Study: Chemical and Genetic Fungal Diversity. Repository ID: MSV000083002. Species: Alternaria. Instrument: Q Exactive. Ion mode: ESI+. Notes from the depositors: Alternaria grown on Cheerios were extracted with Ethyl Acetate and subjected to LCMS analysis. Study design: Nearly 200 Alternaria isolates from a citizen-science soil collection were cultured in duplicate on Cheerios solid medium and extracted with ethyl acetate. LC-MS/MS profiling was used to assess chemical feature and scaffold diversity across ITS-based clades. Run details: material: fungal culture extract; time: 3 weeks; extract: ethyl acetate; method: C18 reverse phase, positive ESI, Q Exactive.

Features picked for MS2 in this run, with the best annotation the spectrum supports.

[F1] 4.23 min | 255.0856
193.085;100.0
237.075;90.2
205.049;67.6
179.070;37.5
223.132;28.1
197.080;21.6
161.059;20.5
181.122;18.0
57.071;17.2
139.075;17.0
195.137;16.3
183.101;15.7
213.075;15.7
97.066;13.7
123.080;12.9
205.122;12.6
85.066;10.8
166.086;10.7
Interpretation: Main product ions: 237.075 C12H13O5+, 193.085 C11H13O3+. Composition C12H15O6+; not identified further. (p = 0.99)

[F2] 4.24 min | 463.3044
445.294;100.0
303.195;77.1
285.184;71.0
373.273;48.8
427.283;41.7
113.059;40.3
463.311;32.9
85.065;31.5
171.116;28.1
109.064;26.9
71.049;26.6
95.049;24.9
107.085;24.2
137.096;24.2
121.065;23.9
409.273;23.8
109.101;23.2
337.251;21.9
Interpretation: Composition C27H43O6+; not identified further. (p = 1.00)

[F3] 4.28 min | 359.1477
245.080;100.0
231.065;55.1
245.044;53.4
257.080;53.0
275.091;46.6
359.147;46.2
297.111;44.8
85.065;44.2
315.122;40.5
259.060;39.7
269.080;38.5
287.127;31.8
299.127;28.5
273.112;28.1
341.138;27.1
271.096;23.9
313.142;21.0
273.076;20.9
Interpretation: Composition C20H23O6+; not identified further. (p = 1.00)

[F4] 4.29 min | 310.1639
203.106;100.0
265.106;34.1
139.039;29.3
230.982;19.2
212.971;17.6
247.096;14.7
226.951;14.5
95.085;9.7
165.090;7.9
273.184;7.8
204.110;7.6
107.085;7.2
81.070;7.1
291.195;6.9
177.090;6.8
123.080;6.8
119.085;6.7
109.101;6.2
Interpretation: Main product ions: 265.106 C14H17O5+, 247.096 C14H15O4+, 203.106 C13H15O2+, 165.090 C10H13O2+, 139.039 C7H7O3+, 95.085 C7H11+. C16H24NO5+; most likely C16H20O5 as [M+NH4]+. No structure assigned. (p = 0.92)

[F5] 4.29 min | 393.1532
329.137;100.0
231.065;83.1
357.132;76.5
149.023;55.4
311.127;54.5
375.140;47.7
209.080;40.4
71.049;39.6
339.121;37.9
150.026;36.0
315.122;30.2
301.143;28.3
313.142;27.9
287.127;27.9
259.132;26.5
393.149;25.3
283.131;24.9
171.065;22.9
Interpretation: Fragment formulas: 357.132 C20H21O6+, 329.137 C19H21O5+, 231.065 C13H11O4+, 149.023 C8H5O3+. C20H25O8+; most likely C20H24O8 as [M+H]+. No structure assigned. (p = 0.91)

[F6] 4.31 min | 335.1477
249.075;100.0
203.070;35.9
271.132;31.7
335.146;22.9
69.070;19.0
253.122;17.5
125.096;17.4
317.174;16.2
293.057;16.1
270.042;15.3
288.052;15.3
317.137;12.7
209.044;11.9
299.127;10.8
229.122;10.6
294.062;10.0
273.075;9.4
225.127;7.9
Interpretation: Composition C18H23O6+; not identified further. (p = 0.98)

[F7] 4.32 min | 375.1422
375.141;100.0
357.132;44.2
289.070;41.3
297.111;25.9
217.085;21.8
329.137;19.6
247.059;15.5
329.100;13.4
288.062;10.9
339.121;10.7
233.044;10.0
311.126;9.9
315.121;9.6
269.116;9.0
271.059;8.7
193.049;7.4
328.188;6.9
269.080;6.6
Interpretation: Composition C20H23O7+; not identified further. (p = 0.99)

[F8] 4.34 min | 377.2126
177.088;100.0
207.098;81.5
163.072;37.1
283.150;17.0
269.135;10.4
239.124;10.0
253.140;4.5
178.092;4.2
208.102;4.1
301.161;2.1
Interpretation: Assigned ions: 301.161 C11H21N6O4+, 283.150 C11H19N6O3+, 207.098 C8H11N6O+, 177.088 C7H9N6+, 163.072 C6H7N6+. C14H28N6O6, [M+H]+, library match (level 2). SMILES O(C)CN(COC)c1nc(N(CO)COC)nc(N(COC)COC)n1

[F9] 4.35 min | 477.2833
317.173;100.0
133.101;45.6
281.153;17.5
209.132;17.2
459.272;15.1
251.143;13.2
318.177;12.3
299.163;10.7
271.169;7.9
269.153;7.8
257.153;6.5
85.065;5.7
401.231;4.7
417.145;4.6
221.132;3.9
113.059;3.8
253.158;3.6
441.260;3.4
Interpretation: Main product ions: 317.173 C19H25O4+, 209.132 C16H17+, 133.101 C10H13+. C27H41O7+; most likely C27H40O7 as [M+H]+. No structure assigned. (p = 0.92)

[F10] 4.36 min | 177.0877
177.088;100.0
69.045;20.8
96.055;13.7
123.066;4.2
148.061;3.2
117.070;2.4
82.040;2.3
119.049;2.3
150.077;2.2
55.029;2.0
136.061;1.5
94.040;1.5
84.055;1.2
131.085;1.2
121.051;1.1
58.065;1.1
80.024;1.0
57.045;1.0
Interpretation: Composition C7H9N6+; not identified further. (p = 0.99) Co-elutes with F8, which gives this ion as a fragment: possibly formed in the source.

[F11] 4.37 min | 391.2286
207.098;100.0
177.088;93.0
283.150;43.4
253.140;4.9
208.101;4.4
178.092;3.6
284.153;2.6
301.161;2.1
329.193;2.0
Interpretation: Hexa(methoxymethyl)melamine, C15H30N6O6, [M+H]+, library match (level 2). SMILES COCN(COC)c1nc(N(COC)COC)nc(N(COC)COC)n1

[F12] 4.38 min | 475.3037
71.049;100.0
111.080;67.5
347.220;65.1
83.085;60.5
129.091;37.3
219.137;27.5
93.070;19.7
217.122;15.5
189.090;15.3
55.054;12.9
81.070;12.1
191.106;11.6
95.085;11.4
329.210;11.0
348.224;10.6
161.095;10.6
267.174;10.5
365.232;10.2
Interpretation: Composition C28H43O6+; not identified further. (p = 0.97)

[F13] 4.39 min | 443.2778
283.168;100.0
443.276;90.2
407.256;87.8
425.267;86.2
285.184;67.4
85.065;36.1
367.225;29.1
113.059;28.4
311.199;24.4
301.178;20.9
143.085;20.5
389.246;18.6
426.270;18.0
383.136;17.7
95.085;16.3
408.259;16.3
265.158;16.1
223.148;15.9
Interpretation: Composition C27H39O5+; not identified further. (p = 1.00)

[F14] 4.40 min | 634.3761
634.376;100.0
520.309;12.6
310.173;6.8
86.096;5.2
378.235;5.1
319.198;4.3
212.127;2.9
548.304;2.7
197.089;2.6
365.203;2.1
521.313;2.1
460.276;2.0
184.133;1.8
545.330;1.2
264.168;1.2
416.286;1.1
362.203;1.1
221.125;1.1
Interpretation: C30H53N5NaO8+; most likely C30H53N5O8 as [M+Na]+. No structure assigned. (p = 0.98)

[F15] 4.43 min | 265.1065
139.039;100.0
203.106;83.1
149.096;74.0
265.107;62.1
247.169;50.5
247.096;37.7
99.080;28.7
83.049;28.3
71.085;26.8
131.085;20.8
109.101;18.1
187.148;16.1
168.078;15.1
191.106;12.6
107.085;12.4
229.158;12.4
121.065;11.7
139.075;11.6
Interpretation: Assigned ions: 247.096 C14H15O4+, 203.106 C13H15O2+, 149.096 C10H13O+, 139.039 C7H7O3+. Composition C14H17O5+; not identified further. (p = 1.00)

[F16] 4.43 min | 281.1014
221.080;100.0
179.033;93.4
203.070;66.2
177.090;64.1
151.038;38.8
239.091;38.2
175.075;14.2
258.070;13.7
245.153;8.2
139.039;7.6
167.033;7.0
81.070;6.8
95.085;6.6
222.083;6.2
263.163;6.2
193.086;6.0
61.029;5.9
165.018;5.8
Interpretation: Main product ions: 221.080 C12H13O4+, 203.070 C12H11O3+, 179.033 C9H7O4+. C14H17O6+; most likely C14H16O6 as [M+H]+. No structure assigned. (p = 0.92)

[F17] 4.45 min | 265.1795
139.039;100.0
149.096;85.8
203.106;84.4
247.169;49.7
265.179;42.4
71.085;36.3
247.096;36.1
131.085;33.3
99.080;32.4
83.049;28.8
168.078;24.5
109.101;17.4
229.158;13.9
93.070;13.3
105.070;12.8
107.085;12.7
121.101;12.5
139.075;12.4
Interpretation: Main product ions: 203.106 C13H15O2+, 149.096 C10H13O+, 139.039 C7H7O3+. Composition C16H25O3+; not identified further. (p = 0.99)

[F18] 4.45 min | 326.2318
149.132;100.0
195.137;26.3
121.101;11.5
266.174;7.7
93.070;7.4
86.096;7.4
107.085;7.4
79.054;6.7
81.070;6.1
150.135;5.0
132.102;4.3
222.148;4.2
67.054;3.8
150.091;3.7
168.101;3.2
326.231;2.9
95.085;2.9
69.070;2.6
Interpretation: Main product ions: 195.137 C12H19O2+, 149.132 C11H17+, 121.101 C9H13+. Composition C18H32NO4+; not identified further. (p = 1.00)

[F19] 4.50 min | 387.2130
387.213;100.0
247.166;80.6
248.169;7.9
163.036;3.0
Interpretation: C21H32NaO5+; most likely C21H32O5 as [M+Na]+. No structure assigned. (p = 0.98).
Ranked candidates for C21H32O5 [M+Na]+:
  22% Talarolutin B, CC1CC(=O)C2=C(O1)OC1(C)CCC3C(C)(C)C(O)CC(O)C3(C)C1C2
  11% Tricycloalternarene 6a, CC(CCC(O)C(C)(C)O)C1=CCC2(C)OC3=C(CC12)C(=O)CCC3O
  11% Tricycloalternarene E, CC(CO)CCCC(C)C1=CCC2(C)OC3=C(CC12O)C(=O)C(O)CC3
  8% Tricycloalternarene 6b, CC(CCC(O)C(C)(C)O)C1=CCC2(C)OC3=C(CC12)C(=O)C(O)CC3
  48% none of these

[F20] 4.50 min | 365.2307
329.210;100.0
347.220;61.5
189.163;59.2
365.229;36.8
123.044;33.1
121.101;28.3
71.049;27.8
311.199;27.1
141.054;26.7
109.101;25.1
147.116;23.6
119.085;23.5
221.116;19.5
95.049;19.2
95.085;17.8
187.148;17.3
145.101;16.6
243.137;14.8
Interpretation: Composition C21H33O5+; not identified further. (p = 1.00)

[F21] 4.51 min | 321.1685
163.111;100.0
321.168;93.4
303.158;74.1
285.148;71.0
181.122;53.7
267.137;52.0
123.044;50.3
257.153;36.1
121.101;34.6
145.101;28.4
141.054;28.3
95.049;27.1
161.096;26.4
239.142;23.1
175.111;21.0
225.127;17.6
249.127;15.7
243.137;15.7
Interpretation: C18H25O5+; most likely C18H24O5 as [M+H]+. No structure assigned. (p = 0.97).
Ranked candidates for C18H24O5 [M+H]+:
  4% CC12CCC3C(CCC4(O)C(O)C(=O)C=CC34O)C1CCC2=O
  3% Tricycloalternarene L, CC(CCC(=O)O)C1=CCC2(C)OC3=C(CC12)C(=O)CCC3O
  3% Tricycloalternarene a, CC(CCC(=O)O)C1=CCC2(C)OC3=C(CC12)C(=O)C(O)CC3
  90% none of these

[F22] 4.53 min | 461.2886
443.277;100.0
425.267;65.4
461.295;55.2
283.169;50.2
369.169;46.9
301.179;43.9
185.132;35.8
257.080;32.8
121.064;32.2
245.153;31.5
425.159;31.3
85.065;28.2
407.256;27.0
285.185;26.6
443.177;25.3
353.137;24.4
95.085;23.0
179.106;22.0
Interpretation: Unknown.

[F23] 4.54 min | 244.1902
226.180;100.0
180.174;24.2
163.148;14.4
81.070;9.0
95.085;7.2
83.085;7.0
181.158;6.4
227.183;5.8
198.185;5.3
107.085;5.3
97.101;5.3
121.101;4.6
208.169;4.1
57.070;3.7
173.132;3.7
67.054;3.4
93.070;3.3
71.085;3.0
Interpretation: C13H26NO3+; most likely C13H25NO3 as [M+H]+. No structure assigned. Class: Fatty Acyls. (p = 0.98).
Ranked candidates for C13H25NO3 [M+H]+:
  21% 13-amino-13-oxotridecanoic acid, NC(=O)CCCCCCCCCCCC(=O)O (in silico)
  79% none of these

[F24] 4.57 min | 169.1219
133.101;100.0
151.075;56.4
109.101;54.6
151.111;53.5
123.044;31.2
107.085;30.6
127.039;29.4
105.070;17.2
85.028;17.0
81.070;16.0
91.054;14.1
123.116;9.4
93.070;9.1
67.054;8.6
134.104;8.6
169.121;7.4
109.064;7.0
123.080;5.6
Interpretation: C10H17O2+; most likely C10H16O2 as [M+H]+. No structure assigned. (p = 0.91)

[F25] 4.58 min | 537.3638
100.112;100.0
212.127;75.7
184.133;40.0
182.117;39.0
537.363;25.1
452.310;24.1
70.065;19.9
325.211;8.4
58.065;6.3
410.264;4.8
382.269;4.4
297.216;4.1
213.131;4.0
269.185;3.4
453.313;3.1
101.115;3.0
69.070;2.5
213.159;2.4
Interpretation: C28H49N4O6+; most likely C28H48N4O6 as [M+H]+. No structure assigned. (p = 0.93)

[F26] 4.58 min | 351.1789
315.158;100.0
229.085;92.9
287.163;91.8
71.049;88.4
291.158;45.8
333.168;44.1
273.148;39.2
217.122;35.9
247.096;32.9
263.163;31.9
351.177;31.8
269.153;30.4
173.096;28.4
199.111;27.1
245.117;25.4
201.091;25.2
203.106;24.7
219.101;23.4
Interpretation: Fragment formulas: 315.158 C19H23O4+, 291.158 C17H23O4+, 287.163 C18H23O3+, 71.049 C4H7O+. C19H27O6+; most likely C19H26O6 as [M+H]+. No structure assigned. (p = 0.92).
Ranked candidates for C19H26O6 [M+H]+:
  18% CC1=CC2OC(=O)C3(C)C2C(CC2(C)OC1CC2=O)OC3(O)C(C)C
  5% C=C1C(=O)OC2C=C(CO)C3(O)CCC(CC(CC(=O)C(C)C)C12)O3
  77% none of these

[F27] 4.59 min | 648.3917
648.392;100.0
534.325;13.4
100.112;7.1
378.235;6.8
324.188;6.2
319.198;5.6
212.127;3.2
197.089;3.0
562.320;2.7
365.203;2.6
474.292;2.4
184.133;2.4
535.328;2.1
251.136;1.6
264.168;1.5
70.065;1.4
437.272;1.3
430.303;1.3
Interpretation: C31H55N5NaO8+; most likely C31H55N5O8 as [M+Na]+. No structure assigned. (p = 0.98)

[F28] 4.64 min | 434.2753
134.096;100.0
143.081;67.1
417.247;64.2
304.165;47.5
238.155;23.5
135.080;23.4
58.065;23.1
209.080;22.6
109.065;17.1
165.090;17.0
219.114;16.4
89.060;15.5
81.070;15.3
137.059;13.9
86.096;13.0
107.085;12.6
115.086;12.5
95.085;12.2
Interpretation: Assigned ions: 143.081 C6H11N2O2+, 134.096 C9H12N+. C22H36N5O4+; most likely C22H32N4O4 as [M+NH4]+. No structure assigned. (p = 0.95)

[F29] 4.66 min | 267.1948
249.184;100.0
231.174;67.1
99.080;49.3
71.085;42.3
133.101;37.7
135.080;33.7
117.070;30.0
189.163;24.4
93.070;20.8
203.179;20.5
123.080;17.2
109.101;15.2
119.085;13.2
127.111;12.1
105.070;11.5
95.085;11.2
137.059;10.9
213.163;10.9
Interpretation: Level 3: related to FA 18:2;O, with -C2H6 (-30.0470 Da). 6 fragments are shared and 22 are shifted. That gives C16H26O3 ([M+H]+). Treat the relationship as a lead only.
